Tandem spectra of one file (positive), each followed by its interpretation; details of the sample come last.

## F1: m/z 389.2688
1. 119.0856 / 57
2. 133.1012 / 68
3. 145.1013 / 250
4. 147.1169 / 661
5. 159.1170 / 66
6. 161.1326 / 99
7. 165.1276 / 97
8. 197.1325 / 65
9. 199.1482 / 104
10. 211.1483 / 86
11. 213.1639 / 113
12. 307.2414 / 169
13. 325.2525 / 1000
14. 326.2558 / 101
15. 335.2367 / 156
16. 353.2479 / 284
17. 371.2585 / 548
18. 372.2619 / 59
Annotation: The ion is C24H37O4+. tR 3.8 min.
Peak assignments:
  m/z 119.0856 C9H11+
  m/z 133.1012 C10H13+
  m/z 145.1013 C11H13+
  m/z 147.1169 C11H15+
  m/z 159.1170 C12H15+
  m/z 161.1326 C12H17+
  m/z 165.1276 C11H17O+
  m/z 197.1325 C15H17+
  m/z 199.1482 C15H19+
  m/z 211.1483 C16H19+
  m/z 213.1639 C16H21+
  m/z 307.2414 C23H31+ (loss of CH6O4)
  m/z 325.2525 C23H33O+ (loss of CH2O2 + H2O)
  m/z 335.2367 C24H31O+ (loss of 3 H2O)
  m/z 353.2479 C24H33O2+ (loss of 2 H2O)
  m/z 371.2585 C24H35O3+ (loss of H2O)

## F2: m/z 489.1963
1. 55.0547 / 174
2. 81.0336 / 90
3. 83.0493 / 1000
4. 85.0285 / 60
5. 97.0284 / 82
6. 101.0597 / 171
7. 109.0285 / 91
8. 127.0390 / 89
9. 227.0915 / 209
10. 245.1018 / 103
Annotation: The ion is C22H33O12+. tR 4.1 min.
Peak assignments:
  m/z 55.0547 C4H7+
  m/z 81.0336 C5H5O+
  m/z 83.0493 C5H7O+
  m/z 85.0285 C4H5O2+
  m/z 97.0284 C5H5O2+
  m/z 101.0597 C5H9O2+
  m/z 109.0285 C6H5O2+
  m/z 127.0390 C6H7O3+
  m/z 227.0915 C11H15O5+
  m/z 245.1018 C11H17O6+

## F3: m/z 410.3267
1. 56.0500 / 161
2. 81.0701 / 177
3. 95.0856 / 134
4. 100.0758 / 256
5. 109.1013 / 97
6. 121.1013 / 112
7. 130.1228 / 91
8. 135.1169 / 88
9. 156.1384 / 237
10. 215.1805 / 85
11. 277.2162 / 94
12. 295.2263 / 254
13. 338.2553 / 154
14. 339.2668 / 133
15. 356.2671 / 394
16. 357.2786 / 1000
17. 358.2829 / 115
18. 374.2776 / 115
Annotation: The ion is C24H44NO4+. Likely class: Steroids and steroid derivatives. tR 4.0 min.
Peak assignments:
  m/z 81.0701 C6H9+
  m/z 95.0856 C7H11+
  m/z 109.1013 C8H13+
  m/z 121.1013 C9H13+
  m/z 135.1169 C10H15+
  m/z 156.1384 C9H18NO+
  m/z 215.1805 C16H23+
  m/z 277.2162 C18H29O2+
  m/z 295.2263 C18H31O3+
  m/z 339.2668 C24H35O+ (loss of H9NO3)
  m/z 357.2786 C24H37O2+ (loss of 2 H2O + NH3)

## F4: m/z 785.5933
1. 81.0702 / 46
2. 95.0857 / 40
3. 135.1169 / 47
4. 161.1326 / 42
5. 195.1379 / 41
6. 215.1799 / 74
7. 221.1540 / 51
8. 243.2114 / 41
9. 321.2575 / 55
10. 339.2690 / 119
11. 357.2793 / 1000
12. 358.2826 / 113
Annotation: The ion is C48H81O8+. tR 4.0 min.
Ranked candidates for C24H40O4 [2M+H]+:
  Deoxycholic acid, CC(CCC(=O)O)C1CCC2C3CCC4CC(O)CCC4(C)C3CC(O)C12C, p=0.30
  ChenoDeoxyCholic acid, CC(CCC(=O)O)C1CCC2C3C(O)CC4CC(O)CCC4(C)C3CCC12C, p=0.13
  Hyodeoxycholic acid, CC(CCC(=O)O)C1CCC2C3CC(O)C4CC(O)CCC4(C)C3CCC12C, p=0.05
  CC(CCC(=O)O)C1CCC2C3CCC4CC(O)CCC4(C)C3C(O)CC12C, p=0.04
  1beta,3alpha-Dihydroxy-5beta-cholan-24-oic Acid, CC(CCC(=O)O)C1CCC2C3CCC4CC(O)CC(O)C4(C)C3CCC12C, p=0.03
  not listed, p=0.45
Peak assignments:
  m/z 81.0702 C6H9+
  m/z 95.0857 C7H11+
  m/z 135.1169 C10H15+
  m/z 161.1326 C12H17+
  m/z 195.1379 C12H19O2+
  m/z 215.1799 C16H23+
  m/z 221.1540 C14H21O2+
  m/z 243.2114 C18H27+
  m/z 321.2575 C24H33+
  m/z 339.2690 C24H35O+
  m/z 357.2793 C24H37O2+

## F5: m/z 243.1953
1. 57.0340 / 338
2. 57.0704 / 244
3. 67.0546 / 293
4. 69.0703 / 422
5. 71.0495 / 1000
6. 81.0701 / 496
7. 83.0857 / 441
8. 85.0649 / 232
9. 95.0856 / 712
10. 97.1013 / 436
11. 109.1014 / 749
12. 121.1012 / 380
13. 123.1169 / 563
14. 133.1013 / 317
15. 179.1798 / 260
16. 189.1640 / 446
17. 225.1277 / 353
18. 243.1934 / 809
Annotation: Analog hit: FA 18:2;O | [M+H]+ | delta -54.0470 | -C4H6. So [M+H]+ of C14H26O3. The formula is firmer than the structure. tR 3.9 min.
Peak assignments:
  m/z 57.0340 C3H5O+
  m/z 57.0704 C4H9+
  m/z 67.0546 C5H7+
  m/z 69.0703 C5H9+
  m/z 71.0495 C4H7O+
  m/z 81.0701 C6H9+
  m/z 83.0857 C6H11+
  m/z 85.0649 C5H9O+
  m/z 95.0856 C7H11+
  m/z 97.1013 C7H13+
  m/z 109.1014 C8H13+
  m/z 121.1012 C9H13+
  m/z 123.1169 C9H15+
  m/z 133.1013 C10H13+
  m/z 189.1640 C14H21+ (loss of 3 H2O)
  m/z 243.1934 C14H27O3+ (precursor)

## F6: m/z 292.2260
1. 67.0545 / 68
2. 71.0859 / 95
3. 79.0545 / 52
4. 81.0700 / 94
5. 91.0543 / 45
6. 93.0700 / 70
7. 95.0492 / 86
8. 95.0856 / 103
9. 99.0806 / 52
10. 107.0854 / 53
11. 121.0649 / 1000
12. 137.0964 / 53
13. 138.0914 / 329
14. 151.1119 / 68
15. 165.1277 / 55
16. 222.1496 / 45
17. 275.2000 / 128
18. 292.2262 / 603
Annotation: The ion is C18H30NO2+. tR 4.0 min.
Peak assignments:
  m/z 67.0545 C5H7+
  m/z 71.0859 C5H11+
  m/z 79.0545 C6H7+
  m/z 81.0700 C6H9+
  m/z 91.0543 C7H7+
  m/z 93.0700 C7H9+
  m/z 95.0492 C6H7O+
  m/z 95.0856 C7H11+
  m/z 99.0806 C6H11O+
  m/z 107.0854 C8H11+
  m/z 121.0649 C8H9O+
  m/z 137.0964 C9H13O+
  m/z 138.0914 C8H12NO+
  m/z 151.1119 C10H15O+
  m/z 165.1277 C11H17O+
  m/z 222.1496 C13H20NO2+ (loss of C5H10)
  m/z 275.2000 C18H27O2+ (loss of NH3)
  m/z 292.2262 C18H30NO2+ (precursor)

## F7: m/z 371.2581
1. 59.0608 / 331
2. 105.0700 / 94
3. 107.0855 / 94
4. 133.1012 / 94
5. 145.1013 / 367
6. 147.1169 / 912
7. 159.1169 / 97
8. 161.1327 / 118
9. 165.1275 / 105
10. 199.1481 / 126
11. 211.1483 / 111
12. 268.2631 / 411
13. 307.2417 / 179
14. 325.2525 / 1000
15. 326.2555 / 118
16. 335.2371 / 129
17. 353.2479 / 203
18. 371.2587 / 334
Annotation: The ion is C24H35O3+. Likely class: Steroids and steroid derivatives. tR 3.8 min.
Ranked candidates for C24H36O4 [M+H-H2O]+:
  3,12-Diketocholanic acid, CC(CCC(=O)O)C1CCC2C3CCC4CC(=O)CCC4(C)C3CC(=O)C12C, p=0.42
  not listed, p=0.58
Peak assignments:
  m/z 105.0700 C8H9+
  m/z 107.0855 C8H11+
  m/z 133.1012 C10H13+
  m/z 145.1013 C11H13+
  m/z 147.1169 C11H15+
  m/z 159.1169 C12H15+
  m/z 161.1327 C12H17+
  m/z 165.1275 C11H17O+
  m/z 199.1481 C15H19+
  m/z 211.1483 C16H19+
  m/z 307.2417 C23H31+ (loss of CH2O2 + H2O)
  m/z 325.2525 C23H33O+ (loss of CH2O2)
  m/z 335.2371 C24H31O+ (loss of 2 H2O)
  m/z 353.2479 C24H33O2+ (loss of H2O)
  m/z 371.2587 C24H35O3+ (precursor)

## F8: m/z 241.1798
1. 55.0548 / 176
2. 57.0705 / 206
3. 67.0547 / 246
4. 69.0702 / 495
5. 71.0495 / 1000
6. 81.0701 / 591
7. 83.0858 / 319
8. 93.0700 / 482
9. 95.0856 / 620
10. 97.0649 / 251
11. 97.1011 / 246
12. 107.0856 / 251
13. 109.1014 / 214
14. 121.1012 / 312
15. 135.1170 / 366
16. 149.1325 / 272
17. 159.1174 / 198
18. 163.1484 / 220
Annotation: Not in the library, but it fragments like FA 18:2;O offset by -56.0626 = -C4H8. So [M+H]+ of C14H24O3. Suggests C4H8 fewer (shorter chain). The scaffold is a hypothesis. tR 4.1 min.
Peak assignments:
  m/z 55.0548 C4H7+
  m/z 57.0705 C4H9+
  m/z 67.0547 C5H7+
  m/z 69.0702 C5H9+
  m/z 71.0495 C4H7O+
  m/z 81.0701 C6H9+
  m/z 83.0858 C6H11+
  m/z 93.0700 C7H9+
  m/z 95.0856 C7H11+
  m/z 97.0649 C6H9O+
  m/z 97.1011 C7H13+
  m/z 107.0856 C8H11+
  m/z 109.1014 C8H13+
  m/z 121.1012 C9H13+
  m/z 135.1170 C10H15+
  m/z 149.1325 C11H17+ (loss of C3H8O3)
  m/z 159.1174 C12H15+ (loss of C2H10O3)
  m/z 163.1484 C12H19+ (loss of C2H6O3)

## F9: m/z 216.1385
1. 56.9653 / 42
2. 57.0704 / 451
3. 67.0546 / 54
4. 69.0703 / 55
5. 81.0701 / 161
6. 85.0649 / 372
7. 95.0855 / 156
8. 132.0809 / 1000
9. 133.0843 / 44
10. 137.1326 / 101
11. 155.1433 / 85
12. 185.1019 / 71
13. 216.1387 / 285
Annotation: C14H18NO+; most likely C14H17NO as [M+H]+. No structure assigned. tR 3.8 min.
Ranked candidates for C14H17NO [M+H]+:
  CC(C)CC(=O)Cc1c[nH]c2ccccc12 (in silico), p=0.13
  not listed, p=0.87
Peak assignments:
  m/z 57.0704 C4H9+
  m/z 67.0546 C5H7+
  m/z 69.0703 C5H9+
  m/z 81.0701 C6H9+
  m/z 85.0649 C5H9O+
  m/z 95.0855 C7H11+
  m/z 132.0809 C9H10N+ (loss of C5H8O)
  m/z 216.1387 C14H18NO+ (precursor)

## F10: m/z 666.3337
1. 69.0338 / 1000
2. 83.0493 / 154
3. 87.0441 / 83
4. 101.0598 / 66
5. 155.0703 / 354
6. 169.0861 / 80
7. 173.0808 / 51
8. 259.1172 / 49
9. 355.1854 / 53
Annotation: C30H52NO15+; most likely C30H48O15 as [M+NH4]+. No structure assigned. tR 4.1 min.
Peak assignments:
  m/z 69.0338 C4H5O+
  m/z 83.0493 C5H7O+
  m/z 87.0441 C4H7O2+
  m/z 101.0598 C5H9O2+
  m/z 155.0703 C8H11O3+
  m/z 169.0861 C9H13O3+
  m/z 173.0808 C8H13O4+
  m/z 259.1172 C12H19O6+

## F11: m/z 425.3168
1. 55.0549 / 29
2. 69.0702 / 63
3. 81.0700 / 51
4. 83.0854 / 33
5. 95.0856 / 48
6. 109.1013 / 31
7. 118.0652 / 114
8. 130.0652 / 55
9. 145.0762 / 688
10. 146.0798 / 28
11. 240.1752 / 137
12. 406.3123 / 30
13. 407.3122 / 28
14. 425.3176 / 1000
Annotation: The ion is C27H41N2O2+. tR 4.0 min.
Peak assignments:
  m/z 55.0549 C4H7+
  m/z 69.0702 C5H9+
  m/z 81.0700 C6H9+
  m/z 83.0854 C6H11+
  m/z 95.0856 C7H11+
  m/z 109.1013 C8H13+
  m/z 118.0652 C8H8N+
  m/z 130.0652 C9H8N+
  m/z 145.0762 C9H9N2+
  m/z 240.1752 C17H22N+
  m/z 425.3176 C27H41N2O2+ (precursor)

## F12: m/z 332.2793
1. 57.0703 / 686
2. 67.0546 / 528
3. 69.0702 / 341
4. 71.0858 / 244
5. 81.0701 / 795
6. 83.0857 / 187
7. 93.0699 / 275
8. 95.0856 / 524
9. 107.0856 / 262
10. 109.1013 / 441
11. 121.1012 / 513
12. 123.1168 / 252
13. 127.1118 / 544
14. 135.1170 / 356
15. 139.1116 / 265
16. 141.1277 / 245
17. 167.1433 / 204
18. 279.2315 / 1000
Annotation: C18H38NO4+; most likely C18H34O4 as [M+NH4]+. No structure assigned. tR 4.1 min.
Peak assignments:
  m/z 57.0703 C4H9+
  m/z 67.0546 C5H7+
  m/z 69.0702 C5H9+
  m/z 71.0858 C5H11+
  m/z 81.0701 C6H9+
  m/z 83.0857 C6H11+
  m/z 93.0699 C7H9+
  m/z 95.0856 C7H11+
  m/z 107.0856 C8H11+
  m/z 109.1013 C8H13+
  m/z 121.1012 C9H13+
  m/z 123.1168 C9H15+
  m/z 127.1118 C8H15O+
  m/z 135.1170 C10H15+
  m/z 139.1116 C9H15O+
  m/z 141.1277 C9H17O+
  m/z 167.1433 C11H19O+
  m/z 279.2315 C18H31O2+ (loss of 2 H2O + NH3)

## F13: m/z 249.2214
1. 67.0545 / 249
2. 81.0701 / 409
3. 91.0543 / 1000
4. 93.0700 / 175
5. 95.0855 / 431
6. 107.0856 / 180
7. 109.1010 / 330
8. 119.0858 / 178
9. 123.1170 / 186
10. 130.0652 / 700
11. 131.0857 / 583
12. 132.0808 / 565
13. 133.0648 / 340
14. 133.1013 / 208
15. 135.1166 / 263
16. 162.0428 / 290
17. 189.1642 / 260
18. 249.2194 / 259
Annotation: The ion is C17H29O+. tR 3.8 min.
Ranked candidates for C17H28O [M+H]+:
  heptadec-14-en-12-yn-2-one, CCC=CC#CCCCCCCCCCC(C)=O, p=0.14
  heptadeca-3,7,9,16-tetraen-6-ol, C=CCCCCCC=CC=CC(O)CC=CCC, p=0.03
  not listed, p=0.83
Peak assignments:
  m/z 67.0545 C5H7+
  m/z 81.0701 C6H9+
  m/z 91.0543 C7H7+
  m/z 93.0700 C7H9+
  m/z 95.0855 C7H11+
  m/z 107.0856 C8H11+
  m/z 109.1010 C8H13+
  m/z 119.0858 C9H11+
  m/z 123.1170 C9H15+
  m/z 131.0857 C10H11+
  m/z 133.1013 C10H13+
  m/z 135.1166 C10H15+
  m/z 189.1642 C14H21+ (loss of C3H8O)
  m/z 249.2194 C17H29O+ (precursor)

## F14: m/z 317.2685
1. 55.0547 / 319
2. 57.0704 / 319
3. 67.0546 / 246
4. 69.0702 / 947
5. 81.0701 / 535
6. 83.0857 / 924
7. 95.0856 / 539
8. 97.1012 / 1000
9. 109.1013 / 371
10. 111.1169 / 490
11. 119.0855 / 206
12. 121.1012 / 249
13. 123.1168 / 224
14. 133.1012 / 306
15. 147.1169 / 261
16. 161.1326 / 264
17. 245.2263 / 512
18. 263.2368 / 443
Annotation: C18H37O4+; most likely C18H36O4 as [M+H]+. No structure assigned. tR 3.8 min.
Peak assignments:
  m/z 55.0547 C4H7+
  m/z 57.0704 C4H9+
  m/z 67.0546 C5H7+
  m/z 69.0702 C5H9+
  m/z 81.0701 C6H9+
  m/z 83.0857 C6H11+
  m/z 95.0856 C7H11+
  m/z 97.1012 C7H13+
  m/z 109.1013 C8H13+
  m/z 111.1169 C8H15+
  m/z 119.0855 C9H11+
  m/z 121.1012 C9H13+
  m/z 123.1168 C9H15+
  m/z 133.1012 C10H13+
  m/z 147.1169 C11H15+
  m/z 161.1326 C12H17+
  m/z 245.2263 C18H29+ (loss of H8O4)
  m/z 263.2368 C18H31O+ (loss of 3 H2O)

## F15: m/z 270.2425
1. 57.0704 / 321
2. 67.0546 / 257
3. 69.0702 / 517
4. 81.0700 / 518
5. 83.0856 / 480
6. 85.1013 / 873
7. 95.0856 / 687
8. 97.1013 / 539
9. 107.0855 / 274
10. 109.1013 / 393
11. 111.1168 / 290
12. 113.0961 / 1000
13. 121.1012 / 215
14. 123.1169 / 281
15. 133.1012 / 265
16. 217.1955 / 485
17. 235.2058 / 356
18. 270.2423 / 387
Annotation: The ion is C16H32NO2+. tR 4.0 min.
Peak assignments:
  m/z 57.0704 C4H9+
  m/z 67.0546 C5H7+
  m/z 69.0702 C5H9+
  m/z 81.0700 C6H9+
  m/z 83.0856 C6H11+
  m/z 85.1013 C6H13+
  m/z 95.0856 C7H11+
  m/z 97.1013 C7H13+
  m/z 107.0855 C8H11+
  m/z 109.1013 C8H13+
  m/z 111.1168 C8H15+
  m/z 113.0961 C7H13O+
  m/z 121.1012 C9H13+
  m/z 123.1169 C9H15+
  m/z 133.1012 C10H13+
  m/z 217.1955 C16H25+ (loss of 2 H2O + NH3)
  m/z 235.2058 C16H27O+ (loss of H2O + NH3)
  m/z 270.2423 C16H32NO2+ (precursor)

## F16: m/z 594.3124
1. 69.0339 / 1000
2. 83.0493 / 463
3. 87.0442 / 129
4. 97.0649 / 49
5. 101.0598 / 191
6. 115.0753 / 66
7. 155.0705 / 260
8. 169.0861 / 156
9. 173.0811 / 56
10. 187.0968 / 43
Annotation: C27H48NO13+; most likely C27H44O13 as [M+NH4]+. No structure assigned. tR 4.0 min.
Peak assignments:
  m/z 69.0339 C4H5O+
  m/z 83.0493 C5H7O+
  m/z 87.0442 C4H7O2+
  m/z 97.0649 C6H9O+
  m/z 101.0598 C5H9O2+
  m/z 115.0753 C6H11O2+
  m/z 155.0705 C8H11O3+
  m/z 169.0861 C9H13O3+
  m/z 173.0811 C8H13O4+
  m/z 187.0968 C9H15O4+

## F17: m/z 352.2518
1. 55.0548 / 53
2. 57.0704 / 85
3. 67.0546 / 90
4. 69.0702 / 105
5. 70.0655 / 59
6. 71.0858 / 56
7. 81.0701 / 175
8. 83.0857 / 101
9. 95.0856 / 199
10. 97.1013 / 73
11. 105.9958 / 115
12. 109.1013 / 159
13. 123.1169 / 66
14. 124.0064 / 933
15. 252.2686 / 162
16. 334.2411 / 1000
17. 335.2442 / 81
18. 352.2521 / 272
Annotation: C17H38NO4S+; most likely C17H37NO4S as [M+H]+. No structure assigned. tR 3.9 min.
Ranked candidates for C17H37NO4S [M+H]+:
  Capnine, CC(C)CCCCCCCCCCCC(O)C(N)CS(=O)(=O)O, p=0.30
  CCCCCCCCCCCCCCC(O)C(N)CS(=O)(=O)O (in silico), p=0.08
  not listed, p=0.62
Peak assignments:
  m/z 55.0548 C4H7+
  m/z 57.0704 C4H9+
  m/z 67.0546 C5H7+
  m/z 69.0702 C5H9+
  m/z 70.0655 C4H8N+
  m/z 71.0858 C5H11+
  m/z 81.0701 C6H9+
  m/z 83.0857 C6H11+
  m/z 95.0856 C7H11+
  m/z 97.1013 C7H13+
  m/z 105.9958 C2H4NO2S+
  m/z 109.1013 C8H13+
  m/z 123.1169 C9H15+
  m/z 124.0064 C2H6NO3S+
  m/z 252.2686 C17H34N+ (loss of H4O4S)
  m/z 334.2411 C17H36NO3S+ (loss of H2O)
  m/z 352.2521 C17H38NO4S+ (precursor)

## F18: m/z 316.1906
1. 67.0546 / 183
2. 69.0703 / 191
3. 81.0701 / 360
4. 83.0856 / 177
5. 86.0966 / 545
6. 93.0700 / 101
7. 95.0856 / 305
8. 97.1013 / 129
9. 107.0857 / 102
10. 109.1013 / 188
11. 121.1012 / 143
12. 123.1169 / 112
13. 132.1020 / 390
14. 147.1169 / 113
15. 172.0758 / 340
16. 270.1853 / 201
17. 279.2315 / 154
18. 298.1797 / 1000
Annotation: C19H26NO3+; most likely C19H25NO3 as [M+H]+. No structure assigned. tR 3.9 min.
Ranked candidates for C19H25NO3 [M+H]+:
  CN1C(=O)C(O)(C2CC(C(C)(C)C)CCC2=O)c2ccccc21, p=0.20
  O=C(O)CCCCCCCCCC1=Nc2ccccc2C(=O)C1 (in silico), p=0.08
  CN1C(=O)C(O)(C2CCCCCCCCC2=O)c2ccccc21 (in silico), p=0.03
  not listed, p=0.69
Peak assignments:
  m/z 67.0546 C5H7+
  m/z 69.0703 C5H9+
  m/z 81.0701 C6H9+
  m/z 83.0856 C6H11+
  m/z 86.0966 C5H12N+
  m/z 93.0700 C7H9+
  m/z 95.0856 C7H11+
  m/z 97.1013 C7H13+
  m/z 107.0857 C8H11+
  m/z 109.1013 C8H13+
  m/z 121.1012 C9H13+
  m/z 123.1169 C9H15+
  m/z 132.1020 C6H14NO2+
  m/z 147.1169 C11H15+
  m/z 172.0758 C11H10NO+
  m/z 270.1853 C18H24NO+ (loss of CH2O2)
  m/z 298.1797 C19H24NO2+ (loss of H2O)

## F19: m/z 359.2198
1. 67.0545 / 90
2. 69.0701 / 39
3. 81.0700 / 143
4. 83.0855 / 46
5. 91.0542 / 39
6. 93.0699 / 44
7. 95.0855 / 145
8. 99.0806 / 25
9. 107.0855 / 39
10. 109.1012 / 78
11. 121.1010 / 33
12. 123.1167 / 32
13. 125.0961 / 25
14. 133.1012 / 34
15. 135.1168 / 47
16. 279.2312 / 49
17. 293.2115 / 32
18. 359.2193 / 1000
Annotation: C20H32NaO4+; most likely C20H32O4 as [M+Na]+. No structure assigned. tR 4.1 min.
Peak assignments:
  m/z 67.0545 C5H7+
  m/z 69.0701 C5H9+
  m/z 81.0700 C6H9+
  m/z 83.0855 C6H11+
  m/z 91.0542 C7H7+
  m/z 93.0699 C7H9+
  m/z 95.0855 C7H11+
  m/z 99.0806 C6H11O+
  m/z 107.0855 C8H11+
  m/z 109.1012 C8H13+
  m/z 121.1010 C9H13+
  m/z 123.1167 C9H15+
  m/z 125.0961 C8H13O+
  m/z 133.1012 C10H13+
  m/z 135.1168 C10H15+
  m/z 279.2312 C18H31O2+ (loss of C2HNaO2)
  m/z 293.2115 C18H29O3+ (loss of C2H3NaO)
  m/z 359.2193 C20H32NaO4+ (precursor)

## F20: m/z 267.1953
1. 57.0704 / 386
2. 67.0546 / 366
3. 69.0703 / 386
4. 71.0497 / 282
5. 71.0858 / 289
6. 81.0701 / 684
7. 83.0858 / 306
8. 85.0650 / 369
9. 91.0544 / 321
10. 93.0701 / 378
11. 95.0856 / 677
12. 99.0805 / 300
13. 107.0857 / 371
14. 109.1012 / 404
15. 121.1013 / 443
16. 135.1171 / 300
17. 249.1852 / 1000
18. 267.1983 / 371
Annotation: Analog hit: FA 18:3;O | [M+H]+ | delta -28.0313 | -C2H4. So [M+H]+ of C16H26O3. Reads as C2H4 fewer (chain two carbons shorter). Treat the relationship as a lead only. tR 4.0 min.
Peak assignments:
  m/z 57.0704 C4H9+
  m/z 67.0546 C5H7+
  m/z 69.0703 C5H9+
  m/z 71.0497 C4H7O+
  m/z 71.0858 C5H11+
  m/z 81.0701 C6H9+
  m/z 83.0858 C6H11+
  m/z 85.0650 C5H9O+
  m/z 91.0544 C7H7+
  m/z 93.0701 C7H9+
  m/z 95.0856 C7H11+
  m/z 99.0805 C6H11O+
  m/z 107.0857 C8H11+
  m/z 109.1012 C8H13+
  m/z 121.1013 C9H13+
  m/z 135.1171 C10H15+
  m/z 249.1852 C16H25O2+ (loss of H2O)
  m/z 267.1983 C16H27O3+ (precursor)

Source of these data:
Source given for the study: environmental samples
Acquired on: Q Exactive
Preparation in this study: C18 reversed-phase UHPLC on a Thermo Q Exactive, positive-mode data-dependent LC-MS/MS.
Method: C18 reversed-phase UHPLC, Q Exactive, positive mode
Study: EMP 500 Metabolomics
